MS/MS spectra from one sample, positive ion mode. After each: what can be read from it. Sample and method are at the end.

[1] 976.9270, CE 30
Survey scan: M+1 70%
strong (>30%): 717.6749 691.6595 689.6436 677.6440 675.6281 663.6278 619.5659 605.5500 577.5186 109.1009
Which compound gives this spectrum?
Lipid: TG 59:1 (C62H118O6, [M+NH4]+). Eluted at 21.9 min.
Assigned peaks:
- m/z 109.1009 C8H13+
- m/z 577.5186 C37H69O4+
- m/z 605.5500 C39H73O4+
- m/z 619.5659 C40H75O4+
- m/z 663.6278 C43H83O4+
- m/z 675.6281 C44H83O4+
- m/z 677.6440 C44H85O4+
- m/z 689.6436 C45H85O4+
- m/z 691.6595 C45H87O4+
- m/z 717.6749 C47H89O4+

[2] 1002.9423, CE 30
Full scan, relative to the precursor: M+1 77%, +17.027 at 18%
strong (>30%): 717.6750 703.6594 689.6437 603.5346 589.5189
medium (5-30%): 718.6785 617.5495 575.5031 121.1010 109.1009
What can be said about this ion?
Level 3: TG 61:2 | C64H120O6 | [M+NH4]+. Eluted at 22.0 min.
Assigned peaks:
- m/z 109.1009 C8H13+
- m/z 121.1010 C9H13+
- m/z 575.5031 C37H67O4+
- m/z 589.5189 C38H69O4+
- m/z 603.5346 C39H71O4+
- m/z 617.5495 C40H73O4+
- m/z 689.6437 C45H85O4+
- m/z 703.6594 C46H87O4+
- m/z 717.6750 C47H89O4+

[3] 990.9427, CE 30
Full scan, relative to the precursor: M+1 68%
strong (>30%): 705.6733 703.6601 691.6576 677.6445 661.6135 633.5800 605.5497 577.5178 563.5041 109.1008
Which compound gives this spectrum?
Level 3: TG 60:1 | C63H120O6 | [M+NH4]+. Eluted at 22.0 min.
Assigned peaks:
- m/z 109.1008 C8H13+
- m/z 563.5041 C36H67O4+
- m/z 577.5178 C37H69O4+
- m/z 605.5497 C39H73O4+
- m/z 633.5800 C41H77O4+
- m/z 661.6135 C43H81O4+
- m/z 677.6445 C44H85O4+
- m/z 691.6576 C45H87O4+
- m/z 703.6601 C46H87O4+
- m/z 705.6733 C46H89O4+

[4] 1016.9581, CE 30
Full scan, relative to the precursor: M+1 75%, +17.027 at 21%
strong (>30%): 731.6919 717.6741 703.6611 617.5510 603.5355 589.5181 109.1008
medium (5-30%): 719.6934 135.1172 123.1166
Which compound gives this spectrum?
triacylglycerol; TG 62:2; C65H122O6; [M+NH4]+. Eluted at 22.1 min.
Assigned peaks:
- m/z 109.1008 C8H13+
- m/z 123.1166 C9H15+
- m/z 135.1172 C10H15+
- m/z 589.5181 C38H69O4+
- m/z 603.5355 C39H71O4+
- m/z 617.5510 C40H73O4+
- m/z 717.6741 C47H89O4+
- m/z 731.6919 C48H91O4+

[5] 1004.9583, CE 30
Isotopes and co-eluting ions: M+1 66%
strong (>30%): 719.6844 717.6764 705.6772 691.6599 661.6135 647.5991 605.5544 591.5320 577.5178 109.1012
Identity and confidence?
triacylglycerol; TG 61:1; C64H122O6; [M+NH4]+. Eluted at 22.1 min.
Assigned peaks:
- m/z 109.1012 C8H13+
- m/z 577.5178 C37H69O4+
- m/z 591.5320 C38H71O4+
- m/z 661.6135 C43H81O4+
- m/z 691.6599 C45H87O4+
- m/z 717.6764 C47H89O4+

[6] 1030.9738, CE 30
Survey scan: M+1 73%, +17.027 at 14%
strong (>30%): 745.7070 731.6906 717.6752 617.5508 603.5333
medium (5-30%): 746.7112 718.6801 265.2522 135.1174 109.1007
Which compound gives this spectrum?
C66H128NO6+; most likely C66H124O6 as [M+NH4]+. No structure assigned. Eluted at 22.1 min.
Assigned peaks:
- m/z 109.1007 C8H13+
- m/z 135.1174 C10H15+
- m/z 265.2522 C18H33O+
- m/z 603.5333 C39H71O4+
- m/z 617.5508 C40H73O4+
- m/z 717.6752 C47H89O4+
- m/z 731.6906 C48H91O4+
- m/z 745.7070 C49H93O4+

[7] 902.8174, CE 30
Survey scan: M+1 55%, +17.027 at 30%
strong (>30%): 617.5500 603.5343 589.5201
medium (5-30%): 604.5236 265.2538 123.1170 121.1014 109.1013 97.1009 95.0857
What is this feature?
Lipid: TG 54:3 (C57H104O6, [M+NH4]+). Eluted at 22.1 min.
Assigned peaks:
- m/z 95.0857 C7H11+
- m/z 97.1009 C7H13+
- m/z 109.1013 C8H13+
- m/z 121.1014 C9H13+
- m/z 123.1170 C9H15+
- m/z 603.5343 C39H71O4+
- m/z 617.5500 C40H73O4+

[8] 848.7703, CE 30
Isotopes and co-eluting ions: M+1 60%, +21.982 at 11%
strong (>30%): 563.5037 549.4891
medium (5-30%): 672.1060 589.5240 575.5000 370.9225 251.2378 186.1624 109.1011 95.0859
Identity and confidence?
Lipid: TG 50:2 (C53H98O6, [M+NH4]+). Eluted at 22.2 min.
Assigned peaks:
- m/z 95.0859 C7H11+
- m/z 109.1011 C8H13+
- m/z 563.5037 C36H67O4+

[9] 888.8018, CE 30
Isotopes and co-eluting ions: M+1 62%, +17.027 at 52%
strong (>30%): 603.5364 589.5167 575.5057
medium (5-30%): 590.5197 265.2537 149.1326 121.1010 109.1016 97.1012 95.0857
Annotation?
triacylglycerol; TG 53:3; C56H102O6; [M+NH4]+. Eluted at 22.2 min.
Assigned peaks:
- m/z 95.0857 C7H11+
- m/z 97.1012 C7H13+
- m/z 109.1016 C8H13+
- m/z 121.1010 C9H13+
- m/z 149.1326 C11H17+
- m/z 589.5167 C38H69O4+

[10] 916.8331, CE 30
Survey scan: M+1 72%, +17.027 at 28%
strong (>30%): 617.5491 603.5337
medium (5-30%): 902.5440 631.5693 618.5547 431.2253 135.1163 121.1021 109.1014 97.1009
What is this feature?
Level 3: TG 55:3 | C58H106O6 | [M+NH4]+. Eluted at 22.3 min.
Assigned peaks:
- m/z 97.1009 C7H13+
- m/z 109.1014 C8H13+
- m/z 135.1163 C10H15+
- m/z 603.5337 C39H71O4+
- m/z 617.5491 C40H73O4+

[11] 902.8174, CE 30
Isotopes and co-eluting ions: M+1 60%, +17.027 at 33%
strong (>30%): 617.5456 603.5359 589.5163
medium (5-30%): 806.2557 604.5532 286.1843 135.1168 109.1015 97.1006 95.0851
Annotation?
[M+NH4]+ of TG 54:3, C57H104O6 (rule-based lipid annotation). Only the total of carbons and double bonds is known. Eluted at 22.6 min.
Assigned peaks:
- m/z 95.0851 C7H11+
- m/z 97.1006 C7H13+
- m/z 109.1015 C8H13+
- m/z 135.1168 C10H15+

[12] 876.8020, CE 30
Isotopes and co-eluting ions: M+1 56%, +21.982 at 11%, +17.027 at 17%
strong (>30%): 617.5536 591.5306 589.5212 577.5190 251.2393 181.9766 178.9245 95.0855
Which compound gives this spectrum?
Lipid: TG 52:2 (C55H102O6, [M+NH4]+). Eluted at 22.8 min.
Assigned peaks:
- m/z 95.0855 C7H11+
- m/z 577.5190 C37H69O4+

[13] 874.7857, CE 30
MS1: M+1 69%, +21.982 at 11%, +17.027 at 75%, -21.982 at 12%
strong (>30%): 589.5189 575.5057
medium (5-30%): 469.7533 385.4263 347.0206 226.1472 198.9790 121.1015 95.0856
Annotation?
Level 3: TG 52:3 | C55H100O6 | [M+NH4]+. Eluted at 22.8 min.
Assigned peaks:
- m/z 95.0856 C7H11+
- m/z 121.1015 C9H13+
- m/z 589.5189 C38H69O4+

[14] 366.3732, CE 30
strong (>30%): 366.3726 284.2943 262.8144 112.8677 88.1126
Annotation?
Ion formula C24H48NO+; adduct and structure open. Eluted at 23.0 min.
Assigned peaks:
- m/z 88.1126 C5H14N+
- m/z 284.2943 C18H38NO+ (loss of C6H10)
- m/z 366.3726 C24H48NO+ precursor

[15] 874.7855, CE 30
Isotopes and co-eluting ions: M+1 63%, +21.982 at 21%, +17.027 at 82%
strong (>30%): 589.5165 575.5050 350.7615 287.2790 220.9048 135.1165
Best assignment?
triacylglycerol; TG 52:3; C55H100O6; [M+NH4]+. Eluted at 23.5 min.
Assigned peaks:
- m/z 135.1165 C10H15+
- m/z 589.5165 C38H69O4+

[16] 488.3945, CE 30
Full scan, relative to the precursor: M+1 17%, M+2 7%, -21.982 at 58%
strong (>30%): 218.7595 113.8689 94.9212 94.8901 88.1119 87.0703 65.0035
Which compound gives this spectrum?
Unassigned. Eluted at 24.0 min.

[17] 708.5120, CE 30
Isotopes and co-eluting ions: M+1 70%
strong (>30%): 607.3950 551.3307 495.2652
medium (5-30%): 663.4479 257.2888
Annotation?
Unassigned. Eluted at 25.0 min.

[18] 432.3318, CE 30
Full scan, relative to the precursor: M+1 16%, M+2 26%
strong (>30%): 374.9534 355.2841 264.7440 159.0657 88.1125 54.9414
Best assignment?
Ion formula C23H46NO6+; adduct and structure open. Eluted at 25.3 min.
Assigned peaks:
- m/z 159.0657 C7H11O4+
- m/z 355.2841 C21H39O4+ (loss of C2H7NO2)

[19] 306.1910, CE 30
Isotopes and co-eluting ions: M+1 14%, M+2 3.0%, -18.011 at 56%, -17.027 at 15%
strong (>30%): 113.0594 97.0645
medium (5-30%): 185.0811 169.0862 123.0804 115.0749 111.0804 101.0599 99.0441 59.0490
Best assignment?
C14H28NO6+; most likely C14H24O6 as [M+NH4]+. No structure assigned. Eluted at 26.9 min.
Assigned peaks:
- m/z 59.0490 C3H7O+
- m/z 97.0645 C6H9O+
- m/z 99.0441 C5H7O2+
- m/z 101.0599 C5H9O2+
- m/z 111.0804 C7H11O+ (loss of C7H17NO5)
- m/z 113.0594 C6H9O2+ (loss of C8H19NO4)
- m/z 115.0749 C6H11O2+ (loss of C8H17NO4)
- m/z 123.0804 C8H11O+ (loss of C6H17NO5)

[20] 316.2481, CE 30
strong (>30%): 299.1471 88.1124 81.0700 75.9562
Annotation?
Ion formula C17H34NO4+; adduct and structure open. Eluted at 27.2 min.
Assigned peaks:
- m/z 81.0700 C6H9+
- m/z 88.1124 C5H14N+

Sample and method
Sample origin: Caenorhabditis elegans
MS platform: Thermo Orbitrap ID-X Tribrid
Study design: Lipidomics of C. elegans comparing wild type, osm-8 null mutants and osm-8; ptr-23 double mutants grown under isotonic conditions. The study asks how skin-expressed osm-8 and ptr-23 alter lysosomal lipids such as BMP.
Sample metadata: genotype: wild type; time: day 1 adult; method: positive mode lipidomics, C18; material: whole worms (day 1 adults); medium: NGM plates with OP50, 51 mM NaCl
Data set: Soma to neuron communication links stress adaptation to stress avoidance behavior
